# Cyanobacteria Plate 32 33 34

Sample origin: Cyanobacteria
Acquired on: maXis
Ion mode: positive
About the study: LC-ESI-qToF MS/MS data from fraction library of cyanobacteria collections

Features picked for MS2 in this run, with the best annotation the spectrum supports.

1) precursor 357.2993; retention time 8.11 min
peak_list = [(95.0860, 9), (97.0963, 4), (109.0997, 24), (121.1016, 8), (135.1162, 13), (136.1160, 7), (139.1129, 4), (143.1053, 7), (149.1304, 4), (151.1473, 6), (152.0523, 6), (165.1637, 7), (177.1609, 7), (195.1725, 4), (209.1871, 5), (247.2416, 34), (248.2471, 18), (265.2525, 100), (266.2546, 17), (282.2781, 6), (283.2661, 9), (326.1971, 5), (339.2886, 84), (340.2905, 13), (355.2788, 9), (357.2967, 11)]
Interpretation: C21H41O4+; most likely C21H40O4 as [M+H]+. No structure assigned. Likely class: Glycerolipids.
Assigned peaks: 95.0860 C7H11+; 121.1016 C9H13+; 135.1162 C10H15+; 151.1473 C11H19+; 165.1637 C12H21+; 247.2416 C18H31+; 265.2525 C18H33O+ (C3H8O3 lost); 339.2886 C21H39O3+ (H2O lost); 357.2967 C21H41O4+ precursor

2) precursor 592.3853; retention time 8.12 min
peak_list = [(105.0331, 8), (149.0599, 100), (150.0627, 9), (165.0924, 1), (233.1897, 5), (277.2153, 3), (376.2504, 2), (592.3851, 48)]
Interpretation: C33H54NO8+; most likely C33H50O8 as [M+NH4]+. No structure assigned. Likely class: Benzene and substituted derivatives.
Structure candidates for C33H50O8 [M+NH4]+, most likely first: CCCCCCCCc1ccc(OCCOCCOCCOCCOCCOCCOC(=O)c2ccccc2)cc1, p=0.16; CC(C)(C)CC(C)(C)c1ccc(OCCOCCOCCOCCOCCOCCOC(=O)c2ccccc2)cc1 (in silico), p=0.15; none of these, p=0.69
Assigned peaks: 105.0331 C7H5O+; 149.0599 C9H9O2+; 233.1897 C16H25O+; 592.3851 C33H54NO8+ precursor

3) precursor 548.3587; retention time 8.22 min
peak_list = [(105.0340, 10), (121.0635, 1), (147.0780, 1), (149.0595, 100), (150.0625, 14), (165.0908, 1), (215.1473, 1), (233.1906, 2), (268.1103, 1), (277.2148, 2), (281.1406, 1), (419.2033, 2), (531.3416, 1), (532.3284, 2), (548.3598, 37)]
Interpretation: C31H50NO7+; most likely C31H46O7 as [M+NH4]+. No structure assigned.
Structure candidates for C31H46O7 [M+NH4]+, most likely first: CC(C)(C)CC(C)(C)c1ccc(OCCOCCOCCOCCOCCOC(=O)c2ccccc2)cc1 (in silico), p=0.16; CCCCCCCCc1ccc(OCCOCCOCCOCCOCCOC(=O)c2ccccc2)cc1, p=0.14; none of these, p=0.70
Assigned peaks: 105.0340 C7H5O+; 149.0595 C9H9O2+; 548.3598 C31H50NO7+ precursor

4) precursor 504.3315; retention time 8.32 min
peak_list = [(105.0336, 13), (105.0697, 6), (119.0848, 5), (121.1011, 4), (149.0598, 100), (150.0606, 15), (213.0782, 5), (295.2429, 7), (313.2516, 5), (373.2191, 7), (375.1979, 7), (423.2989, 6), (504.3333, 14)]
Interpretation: Ion formula C29H46NO6+; adduct and structure open.
Assigned peaks: 105.0336 C7H5O+; 105.0697 C8H9+; 119.0848 C9H11+; 121.1011 C9H13+; 149.0598 C9H9O2+; 295.2429 C22H31+; 313.2516 C22H33O+; 504.3333 C29H46NO6+ precursor

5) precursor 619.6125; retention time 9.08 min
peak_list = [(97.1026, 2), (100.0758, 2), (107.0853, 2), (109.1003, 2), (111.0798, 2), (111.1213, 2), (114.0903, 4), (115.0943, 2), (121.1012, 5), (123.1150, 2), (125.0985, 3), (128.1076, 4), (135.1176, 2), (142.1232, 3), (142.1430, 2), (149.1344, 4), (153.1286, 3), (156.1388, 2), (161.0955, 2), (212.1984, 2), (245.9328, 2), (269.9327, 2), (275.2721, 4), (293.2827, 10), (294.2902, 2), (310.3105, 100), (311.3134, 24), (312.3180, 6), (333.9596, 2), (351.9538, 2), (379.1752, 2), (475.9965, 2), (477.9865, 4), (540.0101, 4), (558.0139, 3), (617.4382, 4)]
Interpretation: Ion formula C40H79N2O2+; adduct and structure open.
Assigned peaks: 121.1012 C9H13+; 293.2827 C20H37O+; 310.3105 C20H40NO+

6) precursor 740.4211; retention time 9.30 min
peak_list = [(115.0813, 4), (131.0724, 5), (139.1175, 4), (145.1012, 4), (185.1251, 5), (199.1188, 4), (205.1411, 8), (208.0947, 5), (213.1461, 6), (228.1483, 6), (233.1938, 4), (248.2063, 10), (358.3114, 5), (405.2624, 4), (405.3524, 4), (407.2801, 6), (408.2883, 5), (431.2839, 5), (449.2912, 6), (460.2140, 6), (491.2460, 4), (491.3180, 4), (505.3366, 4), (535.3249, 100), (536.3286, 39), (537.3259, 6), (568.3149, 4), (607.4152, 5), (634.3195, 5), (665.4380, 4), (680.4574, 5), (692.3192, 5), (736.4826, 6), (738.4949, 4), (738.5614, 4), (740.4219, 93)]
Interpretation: C41H52F2N9O2+ fits the precursor and fragments; [M+H]+ of C41H51F2N9O2. Structure not assigned.
Assigned peaks: 131.0724 C4H8FN4+; 449.2912 C27H37N4O2+; 740.4219 C41H52F2N9O2+ precursor

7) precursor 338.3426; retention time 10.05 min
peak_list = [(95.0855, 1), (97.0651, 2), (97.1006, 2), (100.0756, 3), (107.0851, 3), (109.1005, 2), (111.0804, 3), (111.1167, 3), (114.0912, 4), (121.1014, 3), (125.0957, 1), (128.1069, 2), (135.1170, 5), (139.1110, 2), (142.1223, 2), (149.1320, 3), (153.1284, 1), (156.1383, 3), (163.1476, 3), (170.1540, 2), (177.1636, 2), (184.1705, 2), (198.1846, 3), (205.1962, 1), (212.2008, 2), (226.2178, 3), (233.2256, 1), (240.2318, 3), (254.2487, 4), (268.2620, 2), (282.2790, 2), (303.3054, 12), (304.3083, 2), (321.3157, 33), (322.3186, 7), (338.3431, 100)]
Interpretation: C22H44NO+; most likely C22H43NO as [M+H]+. No structure assigned.
Assigned peaks: 95.0855 C7H11+; 97.0651 C6H9O+; 97.1006 C7H13+; 100.0756 C5H10NO+; 107.0851 C8H11+; 109.1005 C8H13+; 111.0804 C7H11O+; 111.1167 C8H15+; 114.0912 C6H12NO+; 121.1014 C9H13+; 125.0957 C8H13O+; 128.1069 C7H14NO+; 135.1170 C10H15+; 139.1110 C9H15O+; 142.1223 C8H16NO+; 149.1320 C11H17+; 153.1284 C10H17O+; 156.1383 C9H18NO+; 163.1476 C12H19+; 170.1540 C10H20NO+; 177.1636 C13H21+; 184.1705 C11H22NO+; 198.1846 C12H24NO+; 212.2008 C13H26NO+; 226.2178 C14H28NO+; 240.2318 C15H30NO+ (C7H14 lost); 254.2487 C16H32NO+ (C6H12 lost); 268.2620 C17H34NO+ (C5H10 lost); 282.2790 C18H36NO+ (C4H8 lost); 303.3054 C22H39+ (H2O + NH3 lost); 321.3157 C22H41O+ (NH3 lost); 338.3431 C22H44NO+ precursor

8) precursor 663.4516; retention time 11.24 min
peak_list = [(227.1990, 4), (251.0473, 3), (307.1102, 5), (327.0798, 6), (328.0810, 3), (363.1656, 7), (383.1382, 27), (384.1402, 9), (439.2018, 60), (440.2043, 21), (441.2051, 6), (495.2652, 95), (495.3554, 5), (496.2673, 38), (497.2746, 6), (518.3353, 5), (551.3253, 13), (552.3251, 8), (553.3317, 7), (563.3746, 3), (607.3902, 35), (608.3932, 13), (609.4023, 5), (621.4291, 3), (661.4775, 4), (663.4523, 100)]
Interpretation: Level 2: Tris(2,4-di-tert-butylphenyl)phosphate | C42H63O4P | [M+H]+ | CC(C)(C)c1ccc(OP(=O)(Oc2ccc(C(C)(C)C)cc2C(C)(C)C)Oc2ccc(C(C)(C)C)cc2C(C)(C)C)c(C(C)(C)C)c1.
Assigned peaks: 383.1382 C22H24O4P+; 439.2018 C26H32O4P+; 495.2652 C30H40O4P+; 551.3253 C34H48O4P+; 607.3902 C38H56O4P+ (C4H8 lost); 609.4023 C38H58O4P+ (C4H6 lost); 663.4523 C42H64O4P+ precursor

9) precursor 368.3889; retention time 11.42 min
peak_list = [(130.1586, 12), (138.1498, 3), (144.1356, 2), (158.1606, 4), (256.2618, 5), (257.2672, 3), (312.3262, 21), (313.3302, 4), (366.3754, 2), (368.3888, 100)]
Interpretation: C24H50NO+; most likely C24H49NO as [M+H]+. No structure assigned. Likely class: Fatty Acyls.
Structure candidates for C24H49NO [M+H]+, most likely first: N,N-dibutylhexadecanamide, CCCCCCCCCCCCCCCC(=O)N(CCCC)CCCC, p=0.29; CCCCCCCCCCCCCCCC(=O)N(CC(C)C)CC(C)C (in silico), p=0.10; none of these, p=0.61
Assigned peaks: 130.1586 C8H20N+; 256.2618 C16H34NO+; 312.3262 C20H42NO+ (C4H8 lost); 368.3888 C24H50NO+ precursor

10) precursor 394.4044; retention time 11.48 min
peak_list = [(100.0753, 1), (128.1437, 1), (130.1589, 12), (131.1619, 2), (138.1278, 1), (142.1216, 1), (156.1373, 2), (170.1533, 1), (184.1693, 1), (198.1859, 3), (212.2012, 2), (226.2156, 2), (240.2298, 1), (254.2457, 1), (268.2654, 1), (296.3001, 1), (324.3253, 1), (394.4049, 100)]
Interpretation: C26H52NO+; most likely C26H51NO as [M+H]+. No structure assigned. Likely class: Fatty Acyls.
Structure candidates for C26H51NO [M+H]+, most likely first: N-octyloctadec-9-enamide, CCCCCCCCC=CCCCCCCCC(=O)NCCCCCCCC, p=0.47; N,N-dibutyloctadec-9-enamide, CCCCCCCCC=CCCCCCCCC(=O)N(CCCC)CCCC, p=0.14; none of these, p=0.39
Assigned peaks: 100.0753 C5H10NO+; 128.1437 C8H18N+; 130.1589 C8H20N+; 138.1278 C9H16N+; 142.1216 C8H16NO+; 156.1373 C9H18NO+; 170.1533 C10H20NO+; 184.1693 C11H22NO+; 198.1859 C12H24NO+; 212.2012 C13H26NO+; 226.2156 C14H28NO+; 324.3253 C21H42NO+ (C5H10 lost); 394.4049 C26H52NO+ precursor
